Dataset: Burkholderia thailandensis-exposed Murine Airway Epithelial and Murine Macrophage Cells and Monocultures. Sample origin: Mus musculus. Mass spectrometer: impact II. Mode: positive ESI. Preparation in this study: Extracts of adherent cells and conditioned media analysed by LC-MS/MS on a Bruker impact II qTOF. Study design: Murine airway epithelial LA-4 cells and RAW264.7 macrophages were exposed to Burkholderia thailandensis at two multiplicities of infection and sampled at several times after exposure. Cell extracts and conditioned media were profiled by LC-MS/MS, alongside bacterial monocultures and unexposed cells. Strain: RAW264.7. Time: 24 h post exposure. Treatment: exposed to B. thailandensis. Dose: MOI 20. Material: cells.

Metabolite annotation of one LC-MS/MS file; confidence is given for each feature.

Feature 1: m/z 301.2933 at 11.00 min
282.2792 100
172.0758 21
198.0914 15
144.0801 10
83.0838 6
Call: Not annotated.

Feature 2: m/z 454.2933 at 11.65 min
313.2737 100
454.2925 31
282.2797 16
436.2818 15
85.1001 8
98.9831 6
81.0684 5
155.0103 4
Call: Fragments are those of a lysophosphatidylethanolamine. Mass fits LPE 16:0, C21H44NO7P, as [M+H]+. The spectrum gives chain length, not branching or attachment site.
Assigned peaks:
m/z 454.2925 C21H45NO7P+ precursor
m/z 155.0103 C3H8O5P+
m/z 98.9831 H4O4P+
m/z 85.1001 C6H13+

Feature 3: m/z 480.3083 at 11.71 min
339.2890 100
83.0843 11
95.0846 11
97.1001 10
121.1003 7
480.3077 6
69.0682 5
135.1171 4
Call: Fragments are those of a lysophosphatidylethanolamine. Mass fits LPE 18:1, C23H46NO7P, as [M+H]+.
Assigned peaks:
m/z 480.3077 C23H47NO7P+ precursor
m/z 135.1171 C10H15+
m/z 121.1003 C9H13+
m/z 97.1001 C7H13+
m/z 95.0846 C7H11+
m/z 83.0843 C6H11+

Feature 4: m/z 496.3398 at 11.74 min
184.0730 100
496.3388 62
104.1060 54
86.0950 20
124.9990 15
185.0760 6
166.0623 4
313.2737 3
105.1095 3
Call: LPC 16:0, C24H50NO7P, [M+H]+; lysophosphatidylcholine by its class-specific fragments. The spectrum gives chain length, not branching or attachment site.
Assigned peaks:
m/z 496.3388 C24H51NO7P+ precursor
m/z 124.9990 C2H6O4P+
m/z 104.1060 C5H14NO+
m/z 86.0950 C5H12N+

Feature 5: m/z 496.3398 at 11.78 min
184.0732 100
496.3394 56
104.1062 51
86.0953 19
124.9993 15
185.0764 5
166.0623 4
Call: Lipid: LPC 16:0 (C24H50NO7P, [M+H]+).
Assigned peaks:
m/z 496.3394 C24H51NO7P+ precursor
m/z 124.9993 C2H6O4P+
m/z 104.1062 C5H14NO+
m/z 86.0953 C5H12N+

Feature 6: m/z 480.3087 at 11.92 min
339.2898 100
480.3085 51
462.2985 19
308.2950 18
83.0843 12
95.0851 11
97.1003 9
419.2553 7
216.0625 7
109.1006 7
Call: [M+H]+ of LPE 18:1, C23H46NO7P (rule-based lipid annotation). Double-bond position and branching are not determined.
Assigned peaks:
m/z 480.3085 C23H47NO7P+ precursor
m/z 216.0625 C5H15NO6P+
m/z 109.1006 C8H13+
m/z 97.1003 C7H13+
m/z 95.0851 C7H11+
m/z 83.0843 C6H11+

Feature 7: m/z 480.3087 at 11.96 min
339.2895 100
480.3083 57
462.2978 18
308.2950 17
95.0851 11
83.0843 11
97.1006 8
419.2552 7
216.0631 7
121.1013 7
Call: LPE 18:1, C23H46NO7P, [M+H]+; lysophosphatidylethanolamine by its class-specific fragments. Double-bond position and branching are not determined.
Assigned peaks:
m/z 480.3083 C23H47NO7P+ precursor
m/z 121.1013 C9H13+
m/z 97.1006 C7H13+
m/z 95.0851 C7H11+
m/z 83.0843 C6H11+

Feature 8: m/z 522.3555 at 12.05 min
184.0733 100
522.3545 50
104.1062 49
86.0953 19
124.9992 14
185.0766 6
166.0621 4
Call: LPC 18:1, C26H52NO7P, [M+H]+; lysophosphatidylcholine by its class-specific fragments.
Assigned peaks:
m/z 522.3545 C26H53NO7P+ precursor
m/z 124.9992 C2H6O4P+
m/z 104.1062 C5H14NO+
m/z 86.0953 C5H12N+

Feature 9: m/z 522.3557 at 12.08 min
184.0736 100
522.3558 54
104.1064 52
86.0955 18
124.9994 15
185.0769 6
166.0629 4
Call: [M+H]+ of LPC 18:1, C26H52NO7P (rule-based lipid annotation).
Assigned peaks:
m/z 522.3558 C26H53NO7P+ precursor
m/z 124.9994 C2H6O4P+
m/z 104.1064 C5H14NO+
m/z 86.0955 C5H12N+

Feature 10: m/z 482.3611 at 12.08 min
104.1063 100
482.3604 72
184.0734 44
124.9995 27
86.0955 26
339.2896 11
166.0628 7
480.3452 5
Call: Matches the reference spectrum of LPC O-16:0: C24H52NO6P, ion [M+H]+. The spectrum gives chain length, not branching or attachment site.
Assigned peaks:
m/z 482.3604 C24H53NO6P+ precursor
m/z 166.0628 C5H13NO3P+
m/z 124.9995 C2H6O4P+
m/z 104.1063 C5H14NO+
m/z 86.0955 C5H12N+

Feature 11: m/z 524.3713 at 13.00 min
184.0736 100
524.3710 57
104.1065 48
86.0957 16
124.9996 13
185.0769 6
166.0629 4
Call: [M+H]+ of LPC 18:0, C26H54NO7P (rule-based lipid annotation).
Assigned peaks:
m/z 524.3710 C26H55NO7P+ precursor
m/z 124.9996 C2H6O4P+
m/z 104.1065 C5H14NO+
m/z 86.0957 C5H12N+

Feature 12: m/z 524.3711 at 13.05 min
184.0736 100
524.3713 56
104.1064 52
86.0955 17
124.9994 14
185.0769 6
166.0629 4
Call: Level 3: LPC 18:0 | C26H54NO7P | [M+H]+.
Assigned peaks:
m/z 524.3713 C26H55NO7P+ precursor
m/z 124.9994 C2H6O4P+
m/z 104.1064 C5H14NO+
m/z 86.0955 C5H12N+

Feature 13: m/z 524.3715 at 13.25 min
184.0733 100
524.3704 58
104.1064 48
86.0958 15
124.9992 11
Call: Lipid: LPC 18:0 (C26H54NO7P, [M+H]+).
Assigned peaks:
m/z 524.3704 C26H55NO7P+ precursor
m/z 124.9992 C2H6O4P+
m/z 104.1064 C5H14NO+
m/z 86.0958 C5H12N+

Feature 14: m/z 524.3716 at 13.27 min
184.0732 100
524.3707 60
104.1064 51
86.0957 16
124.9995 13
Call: Fragments are those of a lysophosphatidylcholine. Mass fits LPC 18:0, C26H54NO7P, as [M+H]+. The spectrum gives chain length, not branching or attachment site.
Assigned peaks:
m/z 524.3707 C26H55NO7P+ precursor
m/z 124.9995 C2H6O4P+
m/z 104.1064 C5H14NO+
m/z 86.0957 C5H12N+

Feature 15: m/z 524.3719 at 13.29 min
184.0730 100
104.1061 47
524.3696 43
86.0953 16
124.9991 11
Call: [M+H]+ of LPC 18:0, C26H54NO7P (rule-based lipid annotation). The spectrum gives chain length, not branching or attachment site.
Assigned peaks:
m/z 524.3696 C26H55NO7P+ precursor
m/z 124.9991 C2H6O4P+
m/z 104.1061 C5H14NO+
m/z 86.0953 C5H12N+

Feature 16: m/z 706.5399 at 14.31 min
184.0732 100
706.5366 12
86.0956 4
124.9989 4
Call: Lipid PC 30:0 (C38H76NO8P, [M+H]+); chains and positions are not fixed.

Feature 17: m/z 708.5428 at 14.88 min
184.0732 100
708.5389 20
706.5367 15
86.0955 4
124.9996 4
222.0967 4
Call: Unassigned.

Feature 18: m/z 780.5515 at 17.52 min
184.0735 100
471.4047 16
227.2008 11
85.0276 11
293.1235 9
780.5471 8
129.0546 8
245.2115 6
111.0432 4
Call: Fragments are those of a phosphatidylcholine. Mass fits PC 36:5, C44H78NO8P, as [M+H]+.
Assigned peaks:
m/z 780.5471 C44H79NO8P+ precursor
m/z 471.4047 C31H53NO2+•
m/z 129.0546 C6H9O3+
m/z 111.0432 C6H7O2+
m/z 85.0276 C4H5O2+

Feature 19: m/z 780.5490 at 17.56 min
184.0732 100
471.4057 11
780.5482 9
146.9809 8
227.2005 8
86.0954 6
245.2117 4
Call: No annotation.

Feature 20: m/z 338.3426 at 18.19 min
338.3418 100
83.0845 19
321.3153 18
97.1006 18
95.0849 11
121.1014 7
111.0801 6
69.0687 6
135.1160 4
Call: The ion is C22H44NO+. Likely class: Fatty Acyls.
Assigned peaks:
m/z 338.3418 C22H44NO+ precursor
m/z 135.1160 C10H15+
m/z 121.1014 C9H13+
m/z 111.0801 C7H11O+
m/z 97.1006 C7H13+
m/z 95.0849 C7H11+
m/z 83.0845 C6H11+
m/z 69.0687 C5H9+
